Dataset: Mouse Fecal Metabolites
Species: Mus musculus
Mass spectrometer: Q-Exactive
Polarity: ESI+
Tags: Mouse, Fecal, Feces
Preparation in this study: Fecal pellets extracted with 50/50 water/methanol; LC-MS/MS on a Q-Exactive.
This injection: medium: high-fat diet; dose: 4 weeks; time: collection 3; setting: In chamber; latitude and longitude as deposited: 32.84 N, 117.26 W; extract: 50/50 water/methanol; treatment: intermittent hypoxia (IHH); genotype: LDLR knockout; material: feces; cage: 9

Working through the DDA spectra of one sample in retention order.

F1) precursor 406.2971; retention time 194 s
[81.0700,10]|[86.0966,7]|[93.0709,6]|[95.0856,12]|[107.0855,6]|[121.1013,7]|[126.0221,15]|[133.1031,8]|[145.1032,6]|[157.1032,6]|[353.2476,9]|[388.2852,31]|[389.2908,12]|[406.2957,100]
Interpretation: The ion is C24H40NO4+. Likely class: Steroids and steroid derivatives.
Peak assignments: 406.2957 precursor; 388.2852 C24H38NO3+ loss of H2O; 353.2476 C24H33O2+ loss of 2 H2O + NH3; 121.1013 C9H13+; 107.0855 C8H11+; 95.0856 C7H11+; 93.0709 C7H9+; 86.0966 C5H12N+; 81.0700 C6H9+
Ranked candidates for C24H39NO4 [M+H]+: 0.14 CC(CCC(=O)O)C1CCC2C3NC(=O)CC4CC(O)CCC4(C)C3CCC12C; 0.04 CC(CCC(=O)O)C1CCC2C3C(=NO)CC4CC(O)CCC4(C)C3CCC12C; 0.04 CC(CCC(=O)O)C1CCC2C3CCC4CC(O)CCC4(C)C3CC(=O)NC12C; 0.78 none of these

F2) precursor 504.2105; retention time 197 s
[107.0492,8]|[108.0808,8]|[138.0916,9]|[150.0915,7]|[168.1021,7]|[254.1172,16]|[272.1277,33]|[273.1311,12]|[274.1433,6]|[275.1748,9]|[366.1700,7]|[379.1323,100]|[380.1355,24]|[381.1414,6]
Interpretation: No annotation.

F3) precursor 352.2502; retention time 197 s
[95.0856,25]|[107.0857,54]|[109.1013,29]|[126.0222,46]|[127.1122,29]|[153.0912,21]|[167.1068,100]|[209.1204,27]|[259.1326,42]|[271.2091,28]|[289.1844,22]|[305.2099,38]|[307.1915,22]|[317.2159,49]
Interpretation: Ion C20H34NO4+, likely [M+NH4]+ of C20H30O4; structure open.
Peak assignments: 307.1915 C18H27O4+ loss of C2H7N; 305.2099 C19H29O3+ loss of CH5NO; 167.1068 C10H15O2+; 153.0912 C9H13O2+; 127.1122 C8H15O+; 109.1013 C8H13+; 107.0857 C8H11+; 95.0856 C7H11+
Ranked candidates for C20H30O4 [M+NH4]+: 0.14 9,13-Epidioxy-8(14)-abieten-18-oic acid, CC(C)C12C=C3CCC4C(C)(C(=O)O)CCCC4(C)C3(CC1)OO2; 0.86 none of these

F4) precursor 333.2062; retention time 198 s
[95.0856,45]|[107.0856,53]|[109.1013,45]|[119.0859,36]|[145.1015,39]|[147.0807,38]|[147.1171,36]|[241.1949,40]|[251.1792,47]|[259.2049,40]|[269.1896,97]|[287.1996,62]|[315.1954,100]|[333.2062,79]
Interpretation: Ion C20H29O4+, likely [M+H]+ of C20H28O4; structure open.
Peak assignments: 333.2062 precursor; 315.1954 C20H27O3+ loss of H2O; 287.1996 C19H27O2+ loss of CH2O2; 269.1896 C19H25O+ loss of CH2O2 + H2O; 259.2049 C18H27O+ loss of C2H2O3; 251.1792 C19H23+ loss of CH6O4; 241.1949 C18H25+ loss of C2H4O4; 147.1171 C11H15+; 147.0807 C10H11O+; 145.1015 C11H13+; 119.0859 C9H11+; 109.1013 C8H13+; 107.0856 C8H11+; 95.0856 C7H11+

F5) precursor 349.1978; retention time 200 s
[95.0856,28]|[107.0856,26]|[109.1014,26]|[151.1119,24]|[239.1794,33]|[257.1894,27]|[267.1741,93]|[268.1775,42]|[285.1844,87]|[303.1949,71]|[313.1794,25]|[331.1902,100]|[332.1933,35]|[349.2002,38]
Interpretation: Ion C20H29O5+, likely [M+H]+ of C20H28O5; structure open.
Peak assignments: 349.2002 precursor; 331.1902 C20H27O4+ loss of H2O; 313.1794 C20H25O3+ loss of 2 H2O; 303.1949 C19H27O3+ loss of CH2O2; 285.1844 C19H25O2+ loss of CH2O2 + H2O; 267.1741 C19H23O+ loss of CH6O4; 257.1894 C18H25O+ loss of C2H4O4; 239.1794 C18H23+; 151.1119 C10H15O+; 109.1014 C8H13+; 107.0856 C8H11+; 95.0856 C7H11+

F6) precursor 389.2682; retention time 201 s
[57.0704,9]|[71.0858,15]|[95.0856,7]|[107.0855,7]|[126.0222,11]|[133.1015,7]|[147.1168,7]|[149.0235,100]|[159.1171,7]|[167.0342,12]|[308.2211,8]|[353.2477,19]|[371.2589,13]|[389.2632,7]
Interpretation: The ion is C24H37O4+.
Peak assignments: 371.2589 C24H35O3+ loss of H2O; 353.2477 C24H33O2+ loss of 2 H2O; 167.0342 C8H7O4+; 159.1171 C12H15+; 149.0235 C8H5O3+; 147.1168 C11H15+; 133.1015 C10H13+; 107.0855 C8H11+; 95.0856 C7H11+; 71.0858 C5H11+; 57.0704 C4H9+

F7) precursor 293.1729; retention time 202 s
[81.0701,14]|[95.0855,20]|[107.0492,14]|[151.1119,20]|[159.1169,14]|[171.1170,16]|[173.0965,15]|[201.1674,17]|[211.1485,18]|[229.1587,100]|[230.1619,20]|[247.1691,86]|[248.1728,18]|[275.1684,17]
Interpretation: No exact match. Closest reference: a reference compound, CC(C(=O)O)=C1CCC2(C)CCC(O)C(C)C2C1=O ([M+H]+ 267.1591), shifted by +26.0157 (+C2H2). Ion C17H25O4+, neutral C17H24O4. The formula is firmer than the structure.
Peak assignments: 247.1691 C16H23O2+ loss of CH2O2; 229.1587 C16H21O+ loss of CH2O2 + H2O; 211.1485 C16H19+ loss of CH6O4; 173.0965 C12H13O+; 171.1170 C13H15+; 159.1169 C12H15+; 151.1119 C10H15O+; 95.0855 C7H11+; 81.0701 C6H9+

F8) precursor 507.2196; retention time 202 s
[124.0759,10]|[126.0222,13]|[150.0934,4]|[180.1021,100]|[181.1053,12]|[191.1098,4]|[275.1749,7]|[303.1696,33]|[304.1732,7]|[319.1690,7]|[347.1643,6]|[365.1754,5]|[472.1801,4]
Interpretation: Unassigned.

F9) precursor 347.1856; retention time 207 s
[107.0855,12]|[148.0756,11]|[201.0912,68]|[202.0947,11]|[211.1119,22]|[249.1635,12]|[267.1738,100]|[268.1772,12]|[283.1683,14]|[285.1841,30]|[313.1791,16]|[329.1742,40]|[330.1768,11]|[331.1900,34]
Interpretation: The ion is C20H27O5+.
Peak assignments: 329.1742 C20H25O4+ loss of H2O; 285.1841 C19H25O2+ loss of CH2O3; 283.1683 C19H23O2+ loss of CH2O2 + H2O; 267.1738 C19H23O+ loss of CH4O4; 249.1635 C19H21+ loss of CH6O5; 211.1119 C15H15O+; 201.0912 C13H13O2+; 107.0855 C8H11+

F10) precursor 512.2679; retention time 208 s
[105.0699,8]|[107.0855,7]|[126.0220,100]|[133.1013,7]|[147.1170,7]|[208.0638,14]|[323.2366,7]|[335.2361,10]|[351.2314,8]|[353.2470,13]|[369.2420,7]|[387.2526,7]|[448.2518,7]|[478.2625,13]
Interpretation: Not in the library, but it fragments like a known compound (CC(CCC(=O)NCCS(=O)(=O)O)C1CCC2C3C=CC4CC(=O)CCC4(C)C3CC(O)C12C) offset by +15.9949 = +O. Formula C26H41NO7S, [M+H]+. Probably an extra oxygen (hydroxylated or oxidized form); the site is not known. The formula is firmer than the structure.
Peak assignments: 369.2420 C24H33O3+; 353.2470 C24H33O2+; 351.2314 C24H31O2+; 335.2361 C24H31O+; 208.0638 C7H14NO4S+; 147.1170 C11H15+; 133.1013 C10H13+; 126.0220 C2H8NO3S+; 107.0855 C8H11+; 105.0699 C8H9+

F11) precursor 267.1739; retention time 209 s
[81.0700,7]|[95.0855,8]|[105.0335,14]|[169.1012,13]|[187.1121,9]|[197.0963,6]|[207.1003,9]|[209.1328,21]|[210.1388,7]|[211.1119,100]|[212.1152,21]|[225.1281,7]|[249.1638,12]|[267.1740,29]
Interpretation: The ion is C19H23O+.
Peak assignments: 267.1740 precursor; 249.1638 C19H21+ loss of H2O; 225.1281 C16H17O+ loss of C3H6; 211.1119 C15H15O+ loss of C4H8; 209.1328 C16H17+ loss of C3H6O; 197.0963 C14H13O+ loss of C5H10; 187.1121 C13H15O+ loss of C6H8; 169.1012 C13H13+ loss of C6H10O; 105.0335 C7H5O+; 95.0855 C7H11+; 81.0700 C6H9+

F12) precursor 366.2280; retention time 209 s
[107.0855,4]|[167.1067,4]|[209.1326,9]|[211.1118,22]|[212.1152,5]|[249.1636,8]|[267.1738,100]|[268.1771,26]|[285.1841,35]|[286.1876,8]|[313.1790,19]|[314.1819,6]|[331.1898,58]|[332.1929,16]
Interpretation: Ion C20H32NO5+, likely [M+NH4]+ of C20H28O5; structure open. Likely class: Prenol lipids.
Peak assignments: 331.1898 C20H27O4+ loss of H2O + NH3; 313.1790 C20H25O3+ loss of 2 H2O + NH3; 285.1841 C19H25O2+ loss of CH7NO3; 267.1738 C19H23O+ loss of CH9NO4; 249.1636 C19H21+; 167.1067 C10H15O2+; 107.0855 C8H11+

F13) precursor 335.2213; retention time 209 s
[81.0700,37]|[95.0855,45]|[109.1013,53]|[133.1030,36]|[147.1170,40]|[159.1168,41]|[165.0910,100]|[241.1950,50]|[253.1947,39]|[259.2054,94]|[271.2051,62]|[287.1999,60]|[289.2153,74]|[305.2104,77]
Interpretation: Ion C20H31O4+, likely [M+H]+ of C20H30O4; structure open.
Peak assignments: 305.2104 C19H29O3+ loss of CH2O; 289.2153 C19H29O2+ loss of CH2O2; 287.1999 C19H27O2+ loss of CH4O2; 271.2051 C19H27O+ loss of CH2O2 + H2O; 259.2054 C18H27O+ loss of C2H4O3; 253.1947 C19H25+ loss of CH6O4; 241.1950 C18H25+ loss of C2H6O4; 165.0910 C10H13O2+; 159.1168 C12H15+; 147.1170 C11H15+; 109.1013 C8H13+; 95.0855 C7H11+; 81.0700 C6H9+

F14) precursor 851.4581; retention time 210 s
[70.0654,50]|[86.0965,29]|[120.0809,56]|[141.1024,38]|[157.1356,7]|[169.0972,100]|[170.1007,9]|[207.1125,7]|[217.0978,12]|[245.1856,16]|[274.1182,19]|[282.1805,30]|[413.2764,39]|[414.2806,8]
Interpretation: The ion is C43H63N8O10+.
Peak assignments: 282.1805 C14H24N3O3+; 274.1182 C14H16N3O3+; 245.1856 C12H25N2O3+; 217.0978 C12H13N2O2+; 207.1125 C11H15N2O2+; 169.0972 C8H13N2O2+; 141.1024 C7H13N2O+; 120.0809 C8H10N+; 86.0965 C5H12N+; 70.0654 C4H8N+

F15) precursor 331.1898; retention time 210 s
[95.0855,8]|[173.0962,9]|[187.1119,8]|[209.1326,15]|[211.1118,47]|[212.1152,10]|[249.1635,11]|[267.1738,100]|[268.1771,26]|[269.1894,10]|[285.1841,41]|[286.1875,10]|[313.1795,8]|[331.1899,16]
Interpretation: The ion is C20H27O4+.
Peak assignments: 331.1899 precursor; 313.1795 C20H25O3+ loss of H2O; 285.1841 C19H25O2+ loss of CH2O2; 269.1894 C19H25O+ loss of CH2O3; 267.1738 C19H23O+ loss of CH2O2 + H2O; 249.1635 C19H21+ loss of CH6O4; 211.1118 C15H15O+; 209.1326 C16H17+; 187.1119 C13H15O+; 173.0962 C12H13O+; 95.0855 C7H11+

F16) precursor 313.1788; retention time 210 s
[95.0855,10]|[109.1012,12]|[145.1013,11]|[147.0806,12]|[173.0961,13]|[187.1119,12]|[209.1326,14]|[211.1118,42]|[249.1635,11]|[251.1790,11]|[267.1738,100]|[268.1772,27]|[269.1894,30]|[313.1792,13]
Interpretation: The ion is C20H25O3+.
Peak assignments: 313.1792 precursor; 269.1894 C19H25O+ loss of CO2; 267.1738 C19H23O+ loss of CH2O2; 251.1790 C19H23+ loss of CH2O3; 249.1635 C19H21+ loss of CH2O2 + H2O; 211.1118 C15H15O+; 209.1326 C16H17+; 187.1119 C13H15O+; 173.0961 C12H13O+; 147.0806 C10H11O+; 145.1013 C11H13+; 109.1012 C8H13+; 95.0855 C7H11+

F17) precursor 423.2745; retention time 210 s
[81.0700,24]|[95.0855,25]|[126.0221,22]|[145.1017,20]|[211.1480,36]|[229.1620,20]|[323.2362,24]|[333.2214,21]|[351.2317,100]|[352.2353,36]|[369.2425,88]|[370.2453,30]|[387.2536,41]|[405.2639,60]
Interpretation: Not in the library, but it fragments like 3-alpha-7-beta-12-keto (CC(CCC(=O)O)C1CCC2C3C(O)CC4CC(O)CCC4(C)C3CC(=O)C12C) offset by +15.9949 = +O. Likely C24H38O6, observed as [M+H]+. The link is tentative.
Peak assignments: 405.2639 C24H37O5+ loss of H2O; 387.2536 C24H35O4+ loss of 2 H2O; 369.2425 C24H33O3+ loss of 3 H2O; 351.2317 C24H31O2+ loss of H8O4; 333.2214 C24H29O+ loss of H10O5; 323.2362 C23H31O+; 211.1480 C16H19+; 145.1017 C11H13+; 95.0855 C7H11+; 81.0700 C6H9+

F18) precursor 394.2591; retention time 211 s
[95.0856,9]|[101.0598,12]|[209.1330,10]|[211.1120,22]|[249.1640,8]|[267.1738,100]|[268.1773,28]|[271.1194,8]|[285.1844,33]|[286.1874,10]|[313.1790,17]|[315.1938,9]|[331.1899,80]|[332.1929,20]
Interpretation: The ion is C22H36NO5+.
Peak assignments: 331.1899 C20H27O4+ loss of C2H9NO; 315.1938 C20H27O3+ loss of C2H9NO2; 313.1790 C20H25O3+ loss of C2H11NO2; 285.1844 C19H25O2+; 267.1738 C19H23O+; 249.1640 C19H21+; 211.1120 C15H15O+; 209.1330 C16H17+; 101.0598 C5H9O2+; 95.0856 C7H11+

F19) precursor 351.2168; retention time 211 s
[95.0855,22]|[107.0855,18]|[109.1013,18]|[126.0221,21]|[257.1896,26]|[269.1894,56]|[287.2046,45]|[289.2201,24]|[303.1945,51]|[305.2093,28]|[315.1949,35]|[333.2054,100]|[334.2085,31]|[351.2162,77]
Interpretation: Ion C20H31O5+, likely [M+H]+ of C20H30O5; structure open.
Peak assignments: 351.2162 precursor; 333.2054 C20H29O4+ loss of H2O; 315.1949 C20H27O3+ loss of 2 H2O; 305.2093 C19H29O3+ loss of CH2O2; 303.1945 C19H27O3+ loss of CH4O2; 269.1894 C19H25O+ loss of CH6O4; 257.1896 C18H25O+ loss of C2H6O4; 109.1013 C8H13+; 107.0855 C8H11+; 95.0855 C7H11+

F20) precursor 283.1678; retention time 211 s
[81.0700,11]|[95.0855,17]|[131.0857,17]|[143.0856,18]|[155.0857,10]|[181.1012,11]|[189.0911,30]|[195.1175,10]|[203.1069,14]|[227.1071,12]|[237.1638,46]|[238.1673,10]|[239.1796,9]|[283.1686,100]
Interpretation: The ion is C19H23O2+.
Peak assignments: 283.1686 precursor; 239.1796 C18H23+ loss of CO2; 237.1638 C18H21+ loss of CH2O2; 227.1071 C15H15O2+ loss of C4H8; 203.1069 C13H15O2+ loss of C6H8; 195.1175 C15H15+ loss of C4H8O2; 189.0911 C12H13O2+ loss of C7H10; 181.1012 C14H13+; 155.0857 C12H11+; 143.0856 C11H11+; 131.0857 C10H11+; 95.0855 C7H11+; 81.0700 C6H9+

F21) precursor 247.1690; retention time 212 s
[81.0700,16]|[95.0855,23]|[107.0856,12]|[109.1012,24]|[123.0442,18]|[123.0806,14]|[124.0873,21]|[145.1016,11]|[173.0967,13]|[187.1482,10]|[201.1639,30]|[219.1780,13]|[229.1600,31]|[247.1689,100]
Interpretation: The ion is C16H23O2+.
Peak assignments: 247.1689 precursor; 229.1600 C16H21O+ loss of H2O; 201.1639 C15H21+ loss of CH2O2; 187.1482 C14H19+ loss of C2H4O2; 173.0967 C12H13O+ loss of C4H10O; 145.1016 C11H13+; 123.0806 C8H11O+; 123.0442 C7H7O2+; 109.1012 C8H13+; 107.0856 C8H11+; 95.0855 C7H11+; 81.0700 C6H9+

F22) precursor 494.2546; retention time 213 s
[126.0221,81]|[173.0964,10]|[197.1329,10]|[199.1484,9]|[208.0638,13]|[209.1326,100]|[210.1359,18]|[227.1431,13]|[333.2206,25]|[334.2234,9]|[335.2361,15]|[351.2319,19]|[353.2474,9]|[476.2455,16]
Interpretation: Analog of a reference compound (CC(CCC(=O)NCCS(=O)(=O)O)C1CCC2C3C=CC4CC(=O)CCC4(C)C3CC(O)C12C); mass difference -2.0157, -H2. So [M+H]+ of C26H39NO6S. Probably two fewer hydrogens (one more ring or double bond); the site is not known. Treat the relationship as a lead only.
Peak assignments: 476.2455 C26H38NO5S+ loss of H2O; 353.2474 C24H33O2+; 351.2319 C24H31O2+; 335.2361 C24H31O+; 333.2206 C24H29O+; 227.1431 C16H19O+; 209.1326 C16H17+; 208.0638 C7H14NO4S+; 199.1484 C15H19+; 197.1329 C15H17+; 173.0964 C12H13O+; 126.0221 C2H8NO3S+

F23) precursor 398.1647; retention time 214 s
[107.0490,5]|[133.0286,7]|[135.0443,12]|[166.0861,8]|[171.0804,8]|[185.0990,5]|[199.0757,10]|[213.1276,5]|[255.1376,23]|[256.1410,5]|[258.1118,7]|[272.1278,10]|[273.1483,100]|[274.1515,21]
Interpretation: Ion C19H28NO6S+, likely [M+H]+ of C19H27NO6S; structure open.
Peak assignments: 273.1483 C17H21O3+; 272.1278 C16H18NO3+; 258.1118 C15H16NO3+; 255.1376 C17H19O2+; 213.1276 C15H17O+; 199.0757 C13H11O2+; 185.0990 C10H17OS+; 171.0804 C12H11O+; 166.0861 C9H12NO2+; 135.0443 C8H7O2+; 133.0286 C8H5O2+; 107.0490 C7H7O+

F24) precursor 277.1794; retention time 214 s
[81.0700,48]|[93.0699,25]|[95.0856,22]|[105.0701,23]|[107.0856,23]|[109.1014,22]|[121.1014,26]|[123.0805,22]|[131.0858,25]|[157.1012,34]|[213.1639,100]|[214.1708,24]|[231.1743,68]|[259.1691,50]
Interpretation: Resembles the [M+H-H2O]+ spectrum of a known compound (C=C1CCC2C(C)(C(=O)O)CCCC2(C)C1CCC(=CCO)CO, m/z 319.2268); the precursor differs by -C3H6. Ion formula C17H25O3+. The link is tentative.
Peak assignments: 259.1691 C17H23O2+ loss of H2O; 231.1743 C16H23O+ loss of CH2O2; 213.1639 C16H21+ loss of CH2O2 + H2O; 157.1012 C12H13+; 131.0858 C10H11+; 123.0805 C8H11O+; 121.1014 C9H13+; 109.1014 C8H13+; 107.0856 C8H11+; 105.0701 C8H9+; 95.0856 C7H11+; 93.0699 C7H9+; 81.0700 C6H9+

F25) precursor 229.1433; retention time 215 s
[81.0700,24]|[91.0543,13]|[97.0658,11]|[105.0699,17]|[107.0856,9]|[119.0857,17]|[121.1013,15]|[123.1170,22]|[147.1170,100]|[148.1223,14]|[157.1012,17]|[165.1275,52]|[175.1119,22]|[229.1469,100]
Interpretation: No annotation.

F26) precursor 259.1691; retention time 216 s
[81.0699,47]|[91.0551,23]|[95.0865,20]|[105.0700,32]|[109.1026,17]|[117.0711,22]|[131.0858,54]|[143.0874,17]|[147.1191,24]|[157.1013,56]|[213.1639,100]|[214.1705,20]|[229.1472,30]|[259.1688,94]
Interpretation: The ion is C17H23O2+.
Peak assignments: 259.1688 precursor; 214.1705 C16H22+•; 213.1639 C16H21+ loss of CH2O2; 157.1013 C12H13+; 131.0858 C10H11+; 105.0700 C8H9+; 95.0865 C7H11+; 91.0551 C7H7+; 81.0699 C6H9+
Ranked candidates for C17H22O2 [M+H]+: 0.14 CC1(C(=O)O)CCCC2(C)c3ccccc3CCC12; 0.86 none of these

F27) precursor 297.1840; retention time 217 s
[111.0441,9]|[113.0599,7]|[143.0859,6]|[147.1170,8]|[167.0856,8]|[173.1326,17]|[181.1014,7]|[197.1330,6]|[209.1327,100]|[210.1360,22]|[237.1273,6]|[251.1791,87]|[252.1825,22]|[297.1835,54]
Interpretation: The ion is C20H25O2+.
Peak assignments: 297.1835 precursor; 251.1791 C19H23+ loss of CH2O2; 237.1273 C17H17O+ loss of C3H8O; 209.1327 C16H17+ loss of C4H8O2; 197.1330 C15H17+; 181.1014 C14H13+; 173.1326 C13H17+; 167.0856 C13H11+; 147.1170 C11H15+; 143.0859 C11H11+; 113.0599 C6H9O2+; 111.0441 C6H7O2+

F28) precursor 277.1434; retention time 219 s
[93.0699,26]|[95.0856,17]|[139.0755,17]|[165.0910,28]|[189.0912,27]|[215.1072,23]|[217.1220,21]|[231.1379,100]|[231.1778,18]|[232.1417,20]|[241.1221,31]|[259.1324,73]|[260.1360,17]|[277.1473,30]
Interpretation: Ion C16H21O4+, likely [M+H]+ of C16H20O4; structure open.
Peak assignments: 259.1324 C16H19O3+ loss of H2O; 241.1221 C16H17O2+ loss of 2 H2O; 231.1379 C15H19O2+ loss of CH2O2; 217.1220 C14H17O2+ loss of C2H4O2; 215.1072 C14H15O2+ loss of C2H6O2; 189.0912 C12H13O2+ loss of C4H8O2; 165.0910 C10H13O2+; 139.0755 C8H11O2+; 95.0856 C7H11+; 93.0699 C7H9+
Ranked candidates: 0.21 CC1=C(C)C(=O)C(CCC2(C)CCC(=O)O2)=C(C)C1=O as [M+H]+; 0.16 CC(=CCC1=C(C)C(=O)C(C)=C(C)C1=O)CCC(=O)O as [M+H]+; 0.07 Tocopheronic acid, CC1=C(C)C(=O)C(CCC(C)(O)CCC(=O)O)=C(C)C1=O as [M+H-H2O]+; 0.56 none of these

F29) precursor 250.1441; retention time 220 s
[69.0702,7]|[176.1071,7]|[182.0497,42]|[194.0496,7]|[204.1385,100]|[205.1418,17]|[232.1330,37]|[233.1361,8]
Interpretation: The ion is C14H20NO3+.
Peak assignments: 232.1330 C14H18NO2+ loss of H2O; 204.1385 C13H18NO+ loss of CH2O2; 176.1071 C11H14NO+ loss of C3H6O2; 69.0702 C5H9+

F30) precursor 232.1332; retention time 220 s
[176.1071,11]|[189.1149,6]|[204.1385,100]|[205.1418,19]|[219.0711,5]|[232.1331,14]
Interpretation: The ion is C14H18NO2+.
Peak assignments: 232.1331 precursor; 204.1385 C13H18NO+ loss of CO; 176.1071 C11H14NO+ loss of C3H4O

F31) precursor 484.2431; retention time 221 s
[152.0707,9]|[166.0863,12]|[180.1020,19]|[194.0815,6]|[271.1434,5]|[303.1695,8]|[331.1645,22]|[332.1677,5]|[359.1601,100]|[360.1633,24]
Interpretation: Ion C26H34N3O6+, likely [M+H]+ of C26H33N3O6; structure open. Likely class: Tetrapyrroles and derivatives.
Peak assignments: 359.1601 C19H23N2O5+; 331.1645 C18H23N2O4+; 303.1695 C17H23N2O3+; 271.1434 C16H19N2O2+; 194.0815 C10H12NO3+; 180.1020 C10H14NO2+; 166.0863 C9H12NO2+; 152.0707 C8H10NO2+

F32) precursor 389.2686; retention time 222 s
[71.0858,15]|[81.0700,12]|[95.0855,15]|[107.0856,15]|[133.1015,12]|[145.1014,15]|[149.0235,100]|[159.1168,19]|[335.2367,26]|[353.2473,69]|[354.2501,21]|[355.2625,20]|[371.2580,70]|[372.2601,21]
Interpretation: The ion is C24H37O4+. Likely class: Steroids and steroid derivatives.
Peak assignments: 371.2580 C24H35O3+ loss of H2O; 353.2473 C24H33O2+ loss of 2 H2O; 335.2367 C24H31O+ loss of 3 H2O; 159.1168 C12H15+; 149.0235 C8H5O3+; 145.1014 C11H13+; 133.1015 C10H13+; 107.0856 C8H11+; 95.0855 C7H11+; 81.0700 C6H9+; 71.0858 C5H11+

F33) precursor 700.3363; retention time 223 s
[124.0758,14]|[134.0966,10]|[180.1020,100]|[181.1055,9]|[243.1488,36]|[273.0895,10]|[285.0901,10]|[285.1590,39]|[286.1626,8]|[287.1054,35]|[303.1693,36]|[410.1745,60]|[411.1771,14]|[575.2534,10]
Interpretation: Ion C35H50N5O8S+, likely [M+H]+ of C35H49N5O8S; structure open.
Peak assignments: 575.2534 C28H39N4O7S+; 410.1745 C19H28N3O5S+; 303.1693 C17H23N2O3+; 243.1488 C15H19N2O+; 180.1020 C10H14NO2+; 134.0966 C9H12N+; 124.0758 C7H10NO+
Ranked candidates for C35H49N5O8S [M+H]+: 0.06 CCC1=C(C)C(Cc2[nH]c(Cc3[nH]c(CC4NC(=O)C(C)=C4CC)c(C)c3CCC(=O)O)c(CCC(=O)NCCS(=O)(=O)O)c2C)NC1=O (in silico); 0.05 CCC1=C(C)C(Cc2[nH]c(Cc3[nH]c(CC4NC(=O)C(C)=C4CC)c(C)c3CCC(=O)NCCS(=O)(=O)O)c(CCC(=O)O)c2C)NC1=O (in silico); 0.89 none of these
